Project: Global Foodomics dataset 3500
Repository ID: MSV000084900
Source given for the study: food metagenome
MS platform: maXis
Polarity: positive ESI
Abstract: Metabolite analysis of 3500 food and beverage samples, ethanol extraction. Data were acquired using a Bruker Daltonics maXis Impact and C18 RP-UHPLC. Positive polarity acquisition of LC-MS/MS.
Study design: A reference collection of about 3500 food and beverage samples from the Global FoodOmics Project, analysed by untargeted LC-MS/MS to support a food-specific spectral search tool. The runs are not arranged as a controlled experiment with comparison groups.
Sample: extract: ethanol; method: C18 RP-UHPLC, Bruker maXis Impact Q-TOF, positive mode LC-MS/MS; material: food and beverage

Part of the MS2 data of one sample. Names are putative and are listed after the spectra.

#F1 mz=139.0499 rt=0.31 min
(66.0348, 5)(C4H4N+ (loss of C2H3NO2)) (81.0443, 9) (93.0446, 100)(C5H5N2+ (loss of CH2O2)) (94.0467, 5) (95.0600, 15)(C5H7N2+ (loss of CO2)) (103.0536, 5) (110.0361, 5) (119.0352, 6) (121.0392, 64)(C6H5N2O+ (loss of H2O)) (121.0622, 7) (122.0421, 6) (137.0460, 9) (139.0497, 16)
#F2 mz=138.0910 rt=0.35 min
(77.0388, 11)(C6H5+ phenyl) (91.0545, 66)(C7H7+ benzyl/tropylium) (92.0573, 5) (93.0698, 17)(C7H9+ (loss of CH3NO)) (94.0420, 5) (95.0480, 14)(C6H7O+ (loss of C2H5N)) (102.0463, 5) (103.0539, 100)(C8H7+ (loss of H2O + NH3)) (104.0584, 8) (105.0441, 19) (121.0646, 62)(C8H9O+ (loss of NH3)) (122.0677, 10)
#F3 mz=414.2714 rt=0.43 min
(70.0651, 21)(C4H8N+) (110.0714, 19)(C5H8N3+) (127.0869, 97)(C6H11N2O+) (129.1021, 17)(C6H13N2O+) (130.0844, 14) (147.1141, 20) (155.0813, 100)(C7H11N2O2+) (157.0960, 8)(C7H13N2O2+) (169.1336, 9)(C9H17N2O+) (183.1515, 12) (240.1716, 8) (260.1976, 13)(C12H26N3O3+) (357.2482, 8)(C17H33N4O4+ (loss of C2H3NO)) (414.2699, 46)(precursor)
#F4 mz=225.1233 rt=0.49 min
(84.0802, 5)(C5H10N+) (103.0542, 9)(C8H7+) (110.0700, 8) (120.0808, 17)(C8H10N+) (121.0645, 100)(C8H9O+) (122.0691, 12) (136.0173, 4) (153.0471, 5)
#F5 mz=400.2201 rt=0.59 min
(70.0658, 11)(C4H8N+) (127.0865, 96)(C6H11N2O+) (128.0894, 9) (155.0816, 100)(C7H11N2O2+) (156.0852, 8) (183.1473, 18) (187.1072, 4)(C8H15N2O3+) (240.1712, 7)(C12H22N3O2+) (246.1431, 5)(C10H20N3O4+) (268.1671, 5) (343.2016, 5)
#F6 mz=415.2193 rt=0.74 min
(70.0657, 22)(C4H8N+) (86.0969, 8)(C5H12N+) (171.1123, 8)(C8H15N2O2+) (183.1493, 11)(C10H19N2O+) (187.0721, 35)(C7H11N2O4+) (199.1076, 59)(C9H15N2O3+) (200.1090, 6) (205.0825, 18)(C7H13N2O5+) (211.1435, 9)(C11H19N2O2+) (227.1029, 37)(C10H15N2O4+) (302.1349, 100)(C12H20N3O6+) (303.1398, 14) (316.1490, 5)(C13H22N3O6+ (loss of C5H9NO)) (415.2174, 10)(precursor)
#F7 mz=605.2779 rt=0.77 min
(86.0963, 51)(C5H12N+) (159.0760, 16)(C6H11N2O3+) (173.0925, 25)(C7H13N2O3+) (187.0712, 26) (201.0867, 53) (201.1232, 17)(C9H17N2O3+) (217.0812, 31) (229.1179, 14) (272.1601, 25)(C12H22N3O4+) (288.1169, 14) (300.1558, 100)(C13H22N3O5+) (301.1588, 17) (371.1936, 39) (500.2350, 14)(C21H34N5O9+)
#F8 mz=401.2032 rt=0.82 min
(70.0652, 21)(C4H8N+) (86.0962, 10)(C5H12N+) (157.0984, 6) (183.1483, 11)(C10H19N2O+) (185.0925, 27)(C8H13N2O3+) (191.0676, 7)(C6H11N2O5+) (211.1436, 8)(C11H19N2O2+) (213.0869, 32)(C9H13N2O4+) (288.1188, 100)(C11H18N3O6+) (289.1204, 11) (401.2050, 8)(precursor)
#F9 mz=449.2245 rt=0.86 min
(86.0963, 6)(C5H12N+) (110.0706, 7)(C5H8N3+) (120.0640, 7) (141.1037, 8) (156.1003, 6) (159.0768, 4)(C6H11N2O3+) (184.0979, 4)(C9H14NO3+) (185.0929, 7)(C8H13N2O3+) (201.1229, 100)(C9H17N2O3+) (202.1265, 10) (203.1024, 11)(C8H15N2O4+) (221.1139, 14)(C8H17N2O5+) (229.1191, 17)(C10H17N2O4+) (431.2209, 4)
#F10 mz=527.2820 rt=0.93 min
(70.0649, 7)(C4H8N+) (169.1330, 20)(C9H17N2O+) (171.1136, 12)(C8H15N2O2+) (181.0969, 7)(C9H13N2O2+) (197.1282, 22)(C10H17N2O2+) (199.1080, 21)(C9H15N2O3+) (213.0858, 9) (230.1134, 100)(C9H16N3O4+) (231.1182, 16) (298.1754, 9)(C14H24N3O4+) (313.1494, 7)(C13H21N4O5+) (331.1615, 14) (428.2135, 10)(C18H30N5O7+ (loss of C5H9NO)) (527.2826, 34)(precursor)
#F11 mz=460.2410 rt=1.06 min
(72.0815, 4)(C4H10N+) (127.0866, 5)(C6H11N2O+) (133.0592, 15) (141.1009, 7) (156.1023, 10)(C8H14NO2+) (183.1119, 7)(C9H15N2O2+) (187.1089, 13)(C8H15N2O3+) (199.0707, 6)(C8H11N2O4+) (199.1068, 5)(C9H15N2O3+) (201.1233, 100)(C9H17N2O3+) (202.1292, 13) (215.1016, 10)(C9H15N2O4+) (229.1169, 30)(C10H17N2O4+) (232.1288, 16)(C9H18N3O4+)
#F12 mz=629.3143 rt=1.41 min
(86.0965, 7)(C5H12N+) (102.0547, 8)(C4H8NO2+) (130.0861, 8)(C6H12NO2+) (147.1129, 24)(C6H15N2O2+) (197.1304, 4)(C15H17+) (213.0873, 5) (241.0799, 10) (260.1970, 16)(C12H26N3O3+) (370.1237, 14)(C15H20N3O8+) (371.1293, 4) (371.2268, 5) (389.2413, 5) (455.2135, 3) (629.3138, 100)(precursor)
#F13 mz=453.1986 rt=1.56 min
(103.0542, 5)(C8H7+) (120.0806, 100)(C8H10N+) (121.0861, 7) (126.0548, 7)(C6H8NO2+) (129.0654, 5)(C5H9N2O2+) (144.0655, 42)(C6H10NO3+) (147.0761, 5)(C5H11N2O3+) (169.1344, 9)(C9H17N2O+) (171.0748, 6)(C7H11N2O3+) (189.0859, 18)(C7H13N2O4+) (199.0725, 9)(C8H11N2O4+) (217.0812, 8)(C8H13N2O5+) (221.1291, 7)(C12H17N2O2+) (237.1245, 17)(C12H17N2O3+)
#F14 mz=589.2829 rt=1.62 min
(72.0828, 7) (86.0973, 7)(C5H12N+) (130.0488, 19)(C5H8NO3+) (147.0745, 78) (185.0550, 16) (203.0660, 25) (231.0616, 83) (260.1602, 67)(C11H22N3O4+) (261.1625, 13) (302.1340, 34)(C12H20N3O6+) (303.1331, 7) (330.1309, 100)(C13H20N3O7+) (331.1350, 18) (443.2169, 20)
#F15 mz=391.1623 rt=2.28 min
(102.0548, 18)(C4H8NO2+) (124.0408, 7) (130.0669, 6) (132.0795, 6)(C9H10N+) (141.0660, 13)(C6H9N2O2+) (144.0820, 5)(C10H10N+) (146.0599, 30)(C9H8NO+) (159.0764, 14)(C6H11N2O3+) (159.0929, 14) (187.0735, 6) (188.0704, 100)(C11H10NO2+) (189.0758, 13) (205.0975, 9)(C11H13N2O2+) (270.1238, 5)(C15H16N3O2+)
#F16 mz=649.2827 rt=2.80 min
(102.0558, 6)(C4H8NO2+) (120.0799, 32)(C8H10N+) (121.0849, 5) (129.1019, 12)(C6H13N2O+) (130.0846, 10) (147.1128, 21)(C6H15N2O2+) (213.1208, 5) (227.0649, 6)(C9H11N2O5+) (294.1821, 21) (295.1847, 5) (328.1149, 6) (356.1064, 9) (423.2222, 5) (649.2839, 100)(precursor)
#F17 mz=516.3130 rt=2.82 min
(86.0965, 7)(C5H12N+) (116.0673, 4) (156.1087, 7) (158.0906, 10) (175.1191, 32)(C6H15N4O2+) (201.1227, 33)(C9H17N2O3+) (202.1263, 5) (227.1026, 4) (229.1169, 16) (271.1753, 19)(C12H23N4O3+) (346.1608, 5)(C14H24N3O7+) (401.2859, 19)(C18H37N6O4+) (499.2893, 5)(C22H39N6O7+ (loss of NH3)) (516.3149, 100)(precursor)
#F18 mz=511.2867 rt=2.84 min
(141.1010, 70)(C7H13N2O+) (169.0971, 100)(C8H13N2O2+) (183.1485, 52)(C10H19N2O+) (196.0607, 46) (211.1459, 31)(C16H19+) (213.0860, 47) (227.1016, 33) (230.1137, 44)(C9H16N3O4+) (264.1696, 33)(C14H22N3O2+) (282.1810, 27)(C14H24N3O3+) (325.1874, 54) (326.1711, 41)(C15H24N3O5+) (396.2239, 76)(C18H30N5O5+) (511.2859, 36)(precursor)
#F19 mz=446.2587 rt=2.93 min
(72.0810, 15)(C4H10N+) (129.0643, 24) (143.0805, 41)(C6H11N2O2+) (153.0631, 17) (157.0958, 16)(C7H13N2O2+) (171.0751, 34)(C7H11N2O3+) (173.1272, 63)(C8H17N2O2+) (188.1009, 51)(C7H14N3O3+) (198.0856, 100)(C8H12N3O3+) (201.1214, 24) (216.0962, 45)(C8H14N3O4+) (231.1689, 15)(C11H23N2O3+) (269.1611, 19) (297.1525, 14)
#F20 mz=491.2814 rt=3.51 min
(70.0646, 15)(C4H8N+) (86.0956, 14)(C5H12N+) (169.1319, 30)(C9H17N2O+) (182.0788, 5) (183.1470, 100)(C10H19N2O+) (184.1509, 13) (197.1265, 59)(C10H17N2O2+) (211.1414, 45)(C6H19N4O4+) (212.1442, 6) (295.1647, 24)(C15H23N2O4+) (310.2111, 6)(C16H28N3O3+) (392.2126, 43) (393.2158, 8) (491.2817, 11)(precursor)

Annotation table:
F1 (139.0499): Putatively Urocanic acid (C6H6N2O2, [M+H]+): O=C(O)C=Cc1c[nH]cn1. Belongs to Azoles.
F2 (138.0910): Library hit: Tyramine; C8H11NO; [M+H]+; NCCc1ccc(O)cc1. Belongs to Benzenoids > Benzene and substituted derivatives.
F3 (414.2714): C19H36N5O5+; most likely C19H35N5O5 as [M+H]+. No structure assigned. Class: Polypeptides.
Ranked candidates for C19H35N5O5 [M+H]+: 0.17 CC(C)CC(NC(=O)C1CCCN1C(=O)CN)C(=O)NC(CCCCN)C(=O)O (in silico) | 0.06 CCC(C)C(NC(=O)C1CCCN1C(=O)CN)C(=O)NC(CCCCN)C(=O)O (in silico) | 0.77 other
F4 (225.1233): Composition C11H17N2O3+; not identified further.
F5 (400.2201): C17H30N5O6+; most likely C17H29N5O6 as [M+H]+. No structure assigned. Class: Polypeptides.
Ranked candidates for C17H29N5O6 [M+H]+: 0.07 CC(C)CC(NC(=O)C1CCCN1C(=O)CN)C(=O)NC(CC(N)=O)C(=O)O (in silico) | 0.03 CCC(C)C(NC(=O)C1CCCN1C(=O)CN)C(=O)NC(CC(N)=O)C(=O)O (in silico) | 0.90 other
F6 (415.2193): C18H31N4O7+; most likely C18H30N4O7 as [M+H]+. No structure assigned. Class: Polypeptides.
Ranked candidates for C18H30N4O7 [M+H]+: 0.09 CCC(C)C(N)C(=O)N1CCCC1C(=O)NC(CCC(=O)O)C(=O)NCC(=O)O (in silico) | 0.07 CC(C)CC(N)C(=O)N1CCCC1C(=O)NC(CCC(=O)O)C(=O)NCC(=O)O (in silico) | 0.84 other
F7 (605.2779): C24H41N6O12+; most likely C24H40N6O12 as [M+H]+. No structure assigned. Class: Polypeptides.
F8 (401.2032): C17H29N4O7+; most likely C17H28N4O7 as [M+H]+. No structure assigned.
F9 (449.2245): C18H33N4O9+; most likely C18H32N4O9 as [M+H]+. No structure assigned. Class: Polypeptides.
Ranked candidates for C18H32N4O9 [M+H]+: 0.08 CC(C)CC(NC(=O)C(N)CC(=O)O)C(=O)NC(C(=O)NC(C(=O)O)C(C)O)C(C)O (in silico) | 0.05 CCC(C)C(NC(=O)C(N)CC(=O)O)C(=O)NC(C(=O)NC(C(=O)O)C(C)O)C(C)O (in silico) | 0.87 other
F10 (527.2820): C23H39N6O8+; most likely C23H38N6O8 as [M+H]+. No structure assigned. Class: Peptidomimetics.
Ranked candidates for C23H38N6O8 [M+H]+: 0.20 CC(C)C(N)C(=O)N1CCCC1C(=O)NC(C(=O)N1CCCC1C(=O)NC(CC(N)=O)C(=O)O)C(C)O (in silico) | 0.80 other
F11 (460.2410): C19H34N5O8+; most likely C19H33N5O8 as [M+H]+. No structure assigned.
F12 (629.3143): C27H45N6O11+; most likely C27H44N6O11 as [M+H]+. No structure assigned. Class: Polypeptides.
Ranked candidates: 0.08 CCC(C)C(NC(=O)C(CCC(=O)O)NC(=O)C(CCC(=O)O)NC(=O)C1CCC(=O)N1)C(=O)NC(CCCCN)C(=O)O as [M+H]+ (in silico) | 0.07 CC(C)CC(NC(=O)C(CCC(=O)O)NC(=O)C(CCC(=O)O)NC(=O)C1CCC(=O)N1)C(=O)NC(CCCCN)C(=O)O as [M+H]+ (in silico) | 0.03 CC(C)CC(NC(=O)C(CCC(=O)O)NC(=O)C(CCC(=O)O)NC(=O)C(N)CCC(=O)O)C(=O)NC(CCCCN)C(=O)O as [M+H-H2O]+ | 0.82 other
F13 (453.1986): C20H29N4O8+; most likely C20H28N4O8 as [M+H]+. No structure assigned. Class: Polypeptides.
F14 (589.2829): C24H41N6O11+; most likely C24H40N6O11 as [M+H]+. No structure assigned. Class: Carboxylic acids and derivatives.
F15 (391.1623): C18H23N4O6+; most likely C18H22N4O6 as [M+H]+. No structure assigned. Class: Carboxylic acids and derivatives.
Ranked candidates for C18H22N4O6 [M+H]+: 0.30 NCC(=O)NC(CCC(=O)O)C(=O)NC(Cc1c[nH]c2ccccc12)C(=O)O | 0.05 NC(CCC(=O)O)C(=O)NCC(=O)NC(Cc1c[nH]c2ccccc12)C(=O)O | 0.65 other
F16 (649.2827): C29H41N6O11+; most likely C29H40N6O11 as [M+H]+. No structure assigned.
Ranked candidates for C29H40N6O11 [M+H]+: 0.22 NCCCCC(NC(=O)C(Cc1ccccc1)NC(=O)C(CCC(=O)O)NC(=O)C(CC(=O)O)NC(=O)C1CCC(=O)N1)C(=O)O (in silico) | 0.78 other
F17 (516.3130): C22H42N7O7+; most likely C22H41N7O7 as [M+H]+. No structure assigned.
F18 (511.2867): C23H39N6O7+; most likely C23H38N6O7 as [M+H]+. No structure assigned.
Ranked candidates for C23H38N6O7 [M+H]+: 0.17 CC(C)CC(NC(=O)C1CCCN1C(=O)C(C)N)C(=O)NC(CC(N)=O)C(=O)N1CCCC1C(=O)O (in silico) | 0.83 other
F19 (446.2587): C19H36N5O7+; most likely C19H35N5O7 as [M+H]+. No structure assigned.
Ranked candidates for C19H35N5O7 [M+H]+: 0.09 CC(C)CC(NC(=O)C(NC(=O)C(NC(=O)C(N)CC(N)=O)C(C)O)C(C)C)C(=O)O (in silico) | 0.05 CCC(C)C(NC(=O)C(NC(=O)C(NC(=O)C(N)CC(N)=O)C(C)O)C(C)C)C(=O)O (in silico) | 0.86 other
F20 (491.2814): C25H39N4O6+; most likely C25H38N4O6 as [M+H]+. No structure assigned. Class: Polypeptides.
